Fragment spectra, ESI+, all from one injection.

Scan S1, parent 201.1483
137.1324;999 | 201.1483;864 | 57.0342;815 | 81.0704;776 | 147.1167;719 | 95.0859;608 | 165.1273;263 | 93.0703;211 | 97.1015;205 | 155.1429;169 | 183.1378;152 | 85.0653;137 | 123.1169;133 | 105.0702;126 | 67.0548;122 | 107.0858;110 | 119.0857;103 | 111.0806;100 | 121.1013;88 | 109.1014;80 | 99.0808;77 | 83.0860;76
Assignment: Ion C11H21O3+, likely [M+H]+ of C11H20O3; structure open. Estimated probability 0.99. RT = 8.9 min.
Structure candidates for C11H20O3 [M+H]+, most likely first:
- 8-propionyl caprylic acid, CCC(=O)CCCCCCCC(=O)O 0.18
- other 0.82
Peaks:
- 57.0342 C3H5O+
- 67.0548 C5H7+
- 81.0704 C6H9+
- 83.0860 C6H11+
- 85.0653 C5H9O+
- 93.0703 C7H9+
- 95.0859 C7H11+
- 97.1015 C7H13+
- 99.0808 C6H11O+
- 105.0702 C8H9+
- 107.0858 C8H11+
- 109.1014 C8H13+
- 111.0806 C7H11O+
- 119.0857 C9H11+
- 121.1013 C9H13+
- 123.1169 C9H15+
- 137.1324 C10H17+
- 147.1167 C11H15+
- 155.1429 C10H19O+
- 165.1273 C11H17O+
- 183.1378 C11H19O2+
- 201.1483 C11H21O3+ precursor

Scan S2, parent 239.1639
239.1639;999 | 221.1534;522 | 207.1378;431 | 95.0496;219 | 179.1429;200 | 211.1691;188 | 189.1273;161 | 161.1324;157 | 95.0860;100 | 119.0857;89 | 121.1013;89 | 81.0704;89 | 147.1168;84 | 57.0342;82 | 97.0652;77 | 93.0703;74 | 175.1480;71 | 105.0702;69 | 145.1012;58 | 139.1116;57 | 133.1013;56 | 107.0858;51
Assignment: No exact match. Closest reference: Methyl jasmonate, CCC=CCC1C(=O)CCC1CC(=O)OC ([M+H]+ 225.1485), shifted by +14.0157 (+CH2). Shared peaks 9, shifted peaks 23. Formula C14H22O3, [M+H]+. Treat the relationship as a lead only. RT = 8.8 min.
Peaks:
- 57.0342 C3H5O+
- 81.0704 C6H9+
- 93.0703 C7H9+
- 95.0496 C6H7O+
- 95.0860 C7H11+
- 97.0652 C6H9O+
- 105.0702 C8H9+
- 107.0858 C8H11+
- 119.0857 C9H11+
- 121.1013 C9H13+
- 133.1013 C10H13+
- 145.1012 C11H13+
- 147.1168 C11H15+
- 161.1324 C12H17+
- 175.1480 C13H19+
- 179.1429 C12H19O+
- 189.1273 C13H17O+
- 207.1378 C13H19O2+
- 221.1534 C14H21O2+
- 239.1639 C14H23O3+ precursor

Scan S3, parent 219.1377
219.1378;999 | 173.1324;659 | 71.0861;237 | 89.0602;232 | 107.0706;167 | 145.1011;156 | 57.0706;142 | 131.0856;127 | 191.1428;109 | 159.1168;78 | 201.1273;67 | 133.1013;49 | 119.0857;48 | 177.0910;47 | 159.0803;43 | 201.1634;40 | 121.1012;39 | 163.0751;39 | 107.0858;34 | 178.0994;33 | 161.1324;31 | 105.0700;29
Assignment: Composition C14H19O2+; not identified further. Estimated probability 1.00. RT = 9.0 min.
Peaks:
- 57.0706 C4H9+
- 71.0861 C5H11+
- 105.0700 C8H9+
- 107.0858 C8H11+
- 119.0857 C9H11+
- 121.1012 C9H13+
- 131.0856 C10H11+
- 133.1013 C10H13+
- 145.1011 C11H13+
- 159.0803 C11H11O+
- 159.1168 C12H15+
- 161.1324 C12H17+
- 163.0751 C10H11O2+
- 173.1324 C13H17+
- 177.0910 C11H13O2+
- 191.1428 C13H19O+
- 201.1273 C14H17O+
- 219.1378 C14H19O2+ precursor

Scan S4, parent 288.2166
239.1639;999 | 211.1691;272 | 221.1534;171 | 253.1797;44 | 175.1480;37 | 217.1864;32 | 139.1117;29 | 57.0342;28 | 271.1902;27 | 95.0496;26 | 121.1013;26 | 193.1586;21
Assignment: Composition C15H30NO4+; not identified further. Estimated probability 1.00. RT = 8.8 min.
Peaks:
- 211.1691 C13H23O2+
- 221.1534 C14H21O2+
- 239.1639 C14H23O3+
- 253.1797 C15H25O3+

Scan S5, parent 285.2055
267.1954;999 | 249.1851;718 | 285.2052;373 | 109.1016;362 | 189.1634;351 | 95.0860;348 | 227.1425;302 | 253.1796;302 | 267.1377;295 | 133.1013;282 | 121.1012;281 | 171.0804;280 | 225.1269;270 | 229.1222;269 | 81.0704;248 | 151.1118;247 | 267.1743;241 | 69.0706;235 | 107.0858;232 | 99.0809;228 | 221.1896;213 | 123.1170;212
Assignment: Ion C16H29O4+, likely [M+H]+ of C16H28O4; structure open. Estimated probability 0.73. RT = 8.9 min.
Peaks:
- 69.0706 C5H9+
- 81.0704 C6H9+
- 95.0860 C7H11+
- 99.0809 C6H11O+
- 107.0858 C8H11+
- 109.1016 C8H13+
- 121.1012 C9H13+
- 123.1170 C9H15+
- 133.1013 C10H13+
- 151.1118 C10H15O+
- 189.1634 C14H21+
- 221.1896 C15H25O+
- 249.1851 C16H25O2+
- 253.1796 C15H25O3+
- 267.1954 C16H27O3+
- 285.2052 C16H29O4+ precursor

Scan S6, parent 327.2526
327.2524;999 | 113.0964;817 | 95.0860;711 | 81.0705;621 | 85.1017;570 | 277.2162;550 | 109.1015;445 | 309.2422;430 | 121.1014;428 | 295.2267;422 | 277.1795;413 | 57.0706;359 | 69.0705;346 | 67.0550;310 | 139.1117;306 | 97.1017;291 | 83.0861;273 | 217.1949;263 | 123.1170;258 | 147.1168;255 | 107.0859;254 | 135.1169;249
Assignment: Composition C19H35O4+; not identified further. Likely class: Fatty Acyls. Estimated probability 1.00. RT = 9.0 min.
Peaks:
- 57.0706 C4H9+
- 67.0550 C5H7+
- 69.0705 C5H9+
- 81.0705 C6H9+
- 83.0861 C6H11+
- 85.1017 C6H13+
- 95.0860 C7H11+
- 97.1017 C7H13+
- 107.0859 C8H11+
- 109.1015 C8H13+
- 113.0964 C7H13O+
- 121.1014 C9H13+
- 123.1170 C9H15+
- 135.1169 C10H15+
- 139.1117 C9H15O+
- 147.1168 C11H15+
- 217.1949 C16H25+
- 277.2162 C18H29O2+
- 295.2267 C18H31O3+
- 309.2422 C19H33O3+
- 327.2524 C19H35O4+ precursor

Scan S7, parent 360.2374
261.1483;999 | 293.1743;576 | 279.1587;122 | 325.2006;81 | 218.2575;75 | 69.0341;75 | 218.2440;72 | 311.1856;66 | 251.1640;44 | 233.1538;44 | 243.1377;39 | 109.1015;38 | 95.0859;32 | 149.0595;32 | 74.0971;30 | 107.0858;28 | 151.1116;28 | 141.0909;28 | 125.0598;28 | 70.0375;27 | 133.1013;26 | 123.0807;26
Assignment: Ion C18H34NO6+, likely [M+NH4]+ of C18H30O6; structure open. Estimated probability 0.96. RT = 8.9 min.
Peaks:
- 69.0341 C4H5O+
- 233.1538 C15H21O2+
- 251.1640 C15H23O3+
- 261.1483 C16H21O3+
- 279.1587 C16H23O4+
- 293.1743 C17H25O4+
- 311.1856 C17H27O5+
- 325.2006 C18H29O5+

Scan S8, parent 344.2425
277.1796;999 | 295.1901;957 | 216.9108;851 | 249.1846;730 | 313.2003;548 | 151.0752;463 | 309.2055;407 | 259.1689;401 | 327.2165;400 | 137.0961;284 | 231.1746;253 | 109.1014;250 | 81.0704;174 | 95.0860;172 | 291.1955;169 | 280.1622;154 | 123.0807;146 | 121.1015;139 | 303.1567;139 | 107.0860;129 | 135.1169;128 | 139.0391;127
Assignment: Ion C18H34NO5+, likely [M+NH4]+ of C18H30O5; structure open. Estimated probability 0.97. RT = 8.9 min.
Peaks:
- 81.0704 C6H9+
- 95.0860 C7H11+
- 107.0860 C8H11+
- 109.1014 C8H13+
- 121.1015 C9H13+
- 123.0807 C8H11O+
- 135.1169 C10H15+
- 137.0961 C9H13O+
- 139.0391 C7H7O3+
- 151.0752 C9H11O2+
- 231.1746 C16H23O+
- 249.1846 C16H25O2+
- 259.1689 C17H23O2+
- 277.1796 C17H25O3+
- 291.1955 C18H27O3+
- 295.1901 C17H27O4+
- 309.2055 C18H29O4+
- 327.2165 C18H31O5+

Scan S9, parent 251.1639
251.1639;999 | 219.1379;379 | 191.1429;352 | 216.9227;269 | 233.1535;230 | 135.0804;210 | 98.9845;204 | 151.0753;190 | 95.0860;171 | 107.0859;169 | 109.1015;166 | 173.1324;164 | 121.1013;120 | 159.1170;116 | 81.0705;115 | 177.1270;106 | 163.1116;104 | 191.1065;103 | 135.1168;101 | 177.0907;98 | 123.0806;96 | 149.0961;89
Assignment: Composition C15H23O3+; not identified further. Estimated probability 1.00. RT = 8.8 min.
Peaks:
- 81.0705 C6H9+
- 95.0860 C7H11+
- 107.0859 C8H11+
- 109.1015 C8H13+
- 121.1013 C9H13+
- 123.0806 C8H11O+
- 135.0804 C9H11O+
- 135.1168 C10H15+
- 149.0961 C10H13O+
- 151.0753 C9H11O2+
- 159.1170 C12H15+
- 163.1116 C11H15O+
- 173.1324 C13H17+
- 177.0907 C11H13O2+
- 177.1270 C12H17O+
- 191.1065 C12H15O2+
- 191.1429 C13H19O+
- 219.1379 C14H19O2+
- 233.1535 C15H21O2+
- 251.1639 C15H23O3+ precursor

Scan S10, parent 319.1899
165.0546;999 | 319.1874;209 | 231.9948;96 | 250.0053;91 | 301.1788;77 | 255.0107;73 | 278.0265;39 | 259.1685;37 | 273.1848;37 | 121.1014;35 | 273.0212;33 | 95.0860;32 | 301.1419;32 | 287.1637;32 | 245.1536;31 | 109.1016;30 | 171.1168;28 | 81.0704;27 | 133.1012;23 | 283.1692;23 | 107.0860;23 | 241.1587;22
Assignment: Composition C19H27O4+; not identified further. Estimated probability 0.98. RT = 8.8 min.
Peaks:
- 165.0546 C9H9O3+
- 319.1874 C19H27O4+ precursor

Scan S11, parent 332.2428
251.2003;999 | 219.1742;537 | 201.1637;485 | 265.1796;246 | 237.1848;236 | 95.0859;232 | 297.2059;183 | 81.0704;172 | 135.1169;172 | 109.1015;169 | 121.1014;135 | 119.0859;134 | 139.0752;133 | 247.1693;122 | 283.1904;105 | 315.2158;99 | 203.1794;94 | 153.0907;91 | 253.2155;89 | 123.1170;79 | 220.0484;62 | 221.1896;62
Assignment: Composition C17H34NO5+; not identified further. Estimated probability 1.00. RT = 9.0 min.
Peaks:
- 81.0704 C6H9+
- 95.0859 C7H11+
- 109.1015 C8H13+
- 119.0859 C9H11+
- 121.1014 C9H13+
- 123.1170 C9H15+
- 135.1169 C10H15+
- 139.0752 C8H11O2+
- 153.0907 C9H13O2+
- 201.1637 C15H21+
- 203.1794 C15H23+
- 219.1742 C15H23O+
- 221.1896 C15H25O+
- 237.1848 C15H25O2+
- 247.1693 C16H23O2+
- 251.2003 C16H27O2+
- 265.1796 C16H25O3+
- 283.1904 C16H27O4+
- 297.2059 C17H29O4+

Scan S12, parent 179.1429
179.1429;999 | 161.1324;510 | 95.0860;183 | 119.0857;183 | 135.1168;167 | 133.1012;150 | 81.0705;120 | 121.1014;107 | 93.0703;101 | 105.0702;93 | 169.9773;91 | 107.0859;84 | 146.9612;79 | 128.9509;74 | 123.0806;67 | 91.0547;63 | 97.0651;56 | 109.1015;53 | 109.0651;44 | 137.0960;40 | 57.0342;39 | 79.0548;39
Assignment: Composition C12H19O+; not identified further. Estimated probability 1.00. RT = 9.0 min.
Peaks:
- 57.0342 C3H5O+
- 79.0548 C6H7+
- 81.0705 C6H9+
- 91.0547 C7H7+
- 93.0703 C7H9+
- 95.0860 C7H11+
- 97.0651 C6H9O+
- 105.0702 C8H9+
- 107.0859 C8H11+
- 109.0651 C7H9O+
- 109.1015 C8H13+
- 119.0857 C9H11+
- 121.1014 C9H13+
- 123.0806 C8H11O+
- 133.1012 C10H13+
- 135.1168 C10H15+
- 137.0960 C9H13O+
- 161.1324 C12H17+
- 179.1429 C12H19O+ precursor

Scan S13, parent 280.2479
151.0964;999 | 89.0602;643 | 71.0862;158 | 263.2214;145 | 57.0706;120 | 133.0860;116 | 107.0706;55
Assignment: Ion C14H34NO4+, likely [M+NH4]+ of C14H30O4; structure open. Likely class: Organooxygen compounds. Estimated probability 0.98. RT = 9.0 min.
Structure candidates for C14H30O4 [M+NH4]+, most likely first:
- 2-[2-(2-octoxyethoxy)ethoxy]ethanol, CCCCCCCCOCCOCCOCCO 0.43
- other 0.57
Peaks:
- 57.0706 C4H9+
- 71.0862 C5H11+
- 107.0706 C4H11O3+
- 151.0964 C6H15O4+
- 263.2214 C14H31O4+

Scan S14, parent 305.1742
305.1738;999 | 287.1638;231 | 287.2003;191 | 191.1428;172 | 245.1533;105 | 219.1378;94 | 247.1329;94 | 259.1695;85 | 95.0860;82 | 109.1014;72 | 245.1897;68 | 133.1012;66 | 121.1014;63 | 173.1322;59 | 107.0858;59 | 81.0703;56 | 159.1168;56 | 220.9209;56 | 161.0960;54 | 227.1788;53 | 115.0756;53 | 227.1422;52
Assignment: Composition C18H25O4+; not identified further. Estimated probability 1.00. RT = 8.9 min.
Peaks:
- 81.0703 C6H9+
- 95.0860 C7H11+
- 107.0858 C8H11+
- 109.1014 C8H13+
- 115.0756 C6H11O2+
- 121.1014 C9H13+
- 133.1012 C10H13+
- 159.1168 C12H15+
- 161.0960 C11H13O+
- 173.1322 C13H17+
- 191.1428 C13H19O+
- 219.1378 C14H19O2+
- 227.1788 C17H23+
- 245.1533 C16H21O2+
- 247.1329 C15H19O3+
- 259.1695 C17H23O2+
- 287.1638 C18H23O3+
- 305.1738 C18H25O4+ precursor

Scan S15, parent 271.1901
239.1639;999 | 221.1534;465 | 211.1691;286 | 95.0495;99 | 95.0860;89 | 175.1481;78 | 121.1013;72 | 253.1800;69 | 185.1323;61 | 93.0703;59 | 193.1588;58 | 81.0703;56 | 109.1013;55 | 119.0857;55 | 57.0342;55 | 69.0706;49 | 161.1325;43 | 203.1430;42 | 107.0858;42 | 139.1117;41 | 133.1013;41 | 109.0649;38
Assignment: Ion C15H27O4+, likely [M+H]+ of C15H26O4; structure open. Estimated probability 0.99. RT = 8.8 min.
Peaks:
- 57.0342 C3H5O+
- 69.0706 C5H9+
- 81.0703 C6H9+
- 93.0703 C7H9+
- 95.0495 C6H7O+
- 95.0860 C7H11+
- 107.0858 C8H11+
- 109.1013 C8H13+
- 119.0857 C9H11+
- 121.1013 C9H13+
- 133.1013 C10H13+
- 139.1117 C9H15O+
- 161.1325 C12H17+
- 175.1481 C13H19+
- 185.1323 C14H17+
- 193.1588 C13H21O+
- 203.1430 C14H19O+
- 211.1691 C13H23O2+
- 221.1534 C14H21O2+
- 239.1639 C14H23O3+
- 253.1800 C15H25O3+

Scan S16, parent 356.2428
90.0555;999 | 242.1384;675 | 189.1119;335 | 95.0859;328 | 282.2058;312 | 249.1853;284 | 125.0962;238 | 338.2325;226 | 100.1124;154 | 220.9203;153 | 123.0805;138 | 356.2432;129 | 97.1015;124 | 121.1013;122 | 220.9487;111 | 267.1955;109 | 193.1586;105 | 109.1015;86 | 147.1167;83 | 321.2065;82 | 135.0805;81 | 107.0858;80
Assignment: Ion C19H34NO5+, likely [M+H]+ of C19H33NO5; structure open. Likely class: Carboxylic acids and derivatives. Estimated probability 0.89. RT = 8.8 min.
Peaks:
- 90.0555 C3H8NO2+
- 95.0859 C7H11+
- 97.1015 C7H13+
- 100.1124 C6H14N+
- 107.0858 C8H11+
- 109.1015 C8H13+
- 121.1013 C9H13+
- 123.0805 C8H11O+
- 125.0962 C8H13O+
- 135.0805 C9H11O+
- 147.1167 C11H15+
- 189.1119 C9H17O4+
- 193.1586 C13H21O+
- 242.1384 C12H20NO4+
- 249.1853 C16H25O2+
- 267.1955 C16H27O3+
- 282.2058 C16H28NO3+
- 321.2065 C19H29O4+
- 338.2325 C19H32NO4+
- 356.2432 C19H34NO5+ precursor

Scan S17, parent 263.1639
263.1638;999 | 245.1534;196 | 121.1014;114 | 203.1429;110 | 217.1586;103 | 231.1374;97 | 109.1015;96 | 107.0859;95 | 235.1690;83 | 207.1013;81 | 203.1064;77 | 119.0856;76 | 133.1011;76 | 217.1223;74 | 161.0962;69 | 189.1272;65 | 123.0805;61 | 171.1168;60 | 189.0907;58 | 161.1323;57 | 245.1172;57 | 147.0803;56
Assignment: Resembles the [M+H-H2O]+ spectrum of artemisinin (CC1CCC2C(C)C(=O)OC3OC4(C)CCC1C32OO4, m/z 265.1434); the precursor differs by +CH2 -O. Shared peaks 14, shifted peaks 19. That gives C16H23O3+. The link is tentative. RT = 8.8 min.
Peaks:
- 107.0859 C8H11+
- 119.0856 C9H11+
- 121.1014 C9H13+
- 123.0805 C8H11O+
- 133.1011 C10H13+
- 147.0803 C10H11O+
- 161.0962 C11H13O+
- 161.1323 C12H17+
- 171.1168 C13H15+
- 189.0907 C12H13O2+
- 189.1272 C13H17O+
- 203.1429 C14H19O+
- 207.1013 C12H15O3+
- 217.1586 C15H21O+
- 235.1690 C15H23O2+
- 245.1534 C16H21O2+
- 263.1638 C16H23O3+ precursor

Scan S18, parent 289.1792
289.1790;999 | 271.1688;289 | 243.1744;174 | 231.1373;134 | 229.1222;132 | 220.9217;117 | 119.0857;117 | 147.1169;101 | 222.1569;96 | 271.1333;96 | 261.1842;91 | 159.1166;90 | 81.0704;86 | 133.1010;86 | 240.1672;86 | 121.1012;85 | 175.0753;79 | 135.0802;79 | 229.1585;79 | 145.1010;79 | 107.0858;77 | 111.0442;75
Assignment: Composition C18H25O3+; not identified further. Estimated probability 0.95. RT = 8.9 min.
Peaks:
- 81.0704 C6H9+
- 107.0858 C8H11+
- 111.0442 C6H7O2+
- 119.0857 C9H11+
- 121.1012 C9H13+
- 133.1010 C10H13+
- 135.0802 C9H11O+
- 145.1010 C11H13+
- 147.1169 C11H15+
- 159.1166 C12H15+
- 175.0753 C11H11O2+
- 229.1222 C15H17O2+
- 229.1585 C16H21O+
- 231.1373 C15H19O2+
- 243.1744 C17H23O+
- 271.1688 C18H23O2+
- 289.1790 C18H25O3+ precursor

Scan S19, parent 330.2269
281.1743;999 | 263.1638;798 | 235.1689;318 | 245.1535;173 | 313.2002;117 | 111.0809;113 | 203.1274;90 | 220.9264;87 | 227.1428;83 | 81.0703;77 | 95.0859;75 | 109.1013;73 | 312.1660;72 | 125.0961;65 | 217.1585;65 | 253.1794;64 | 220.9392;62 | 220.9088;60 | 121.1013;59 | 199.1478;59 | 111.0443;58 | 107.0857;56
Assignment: Composition C17H32NO5+; not identified further. Estimated probability 1.00. RT = 8.8 min.
Peaks:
- 81.0703 C6H9+
- 95.0859 C7H11+
- 107.0857 C8H11+
- 109.1013 C8H13+
- 111.0443 C6H7O2+
- 111.0809 C7H11O+
- 121.1013 C9H13+
- 125.0961 C8H13O+
- 199.1478 C15H19+
- 203.1274 C10H19O4+
- 217.1585 C15H21O+
- 227.1428 C16H19O+
- 235.1689 C15H23O2+
- 245.1535 C16H21O2+
- 253.1794 C15H25O3+
- 263.1638 C16H23O3+
- 281.1743 C16H25O4+

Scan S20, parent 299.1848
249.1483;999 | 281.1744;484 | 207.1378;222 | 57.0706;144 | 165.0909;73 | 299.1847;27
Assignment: Ion C16H27O5+, likely [M+H]+ of C16H26O5; structure open. Estimated probability 0.97. RT = 9.0 min.
Peaks:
- 57.0706 C4H9+
- 165.0909 C10H13O2+
- 207.1378 C13H19O2+
- 249.1483 C15H21O3+
- 281.1744 C16H25O4+
- 299.1847 C16H27O5+ precursor

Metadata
Organism listed for the study: Synechococcus and Environmental
Mass spectrometer: Q-Exactive HF
Preparation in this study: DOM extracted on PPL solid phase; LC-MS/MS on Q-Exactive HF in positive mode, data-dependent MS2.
Method: Q-Exactive HF, positive mode, MS2
Dataset: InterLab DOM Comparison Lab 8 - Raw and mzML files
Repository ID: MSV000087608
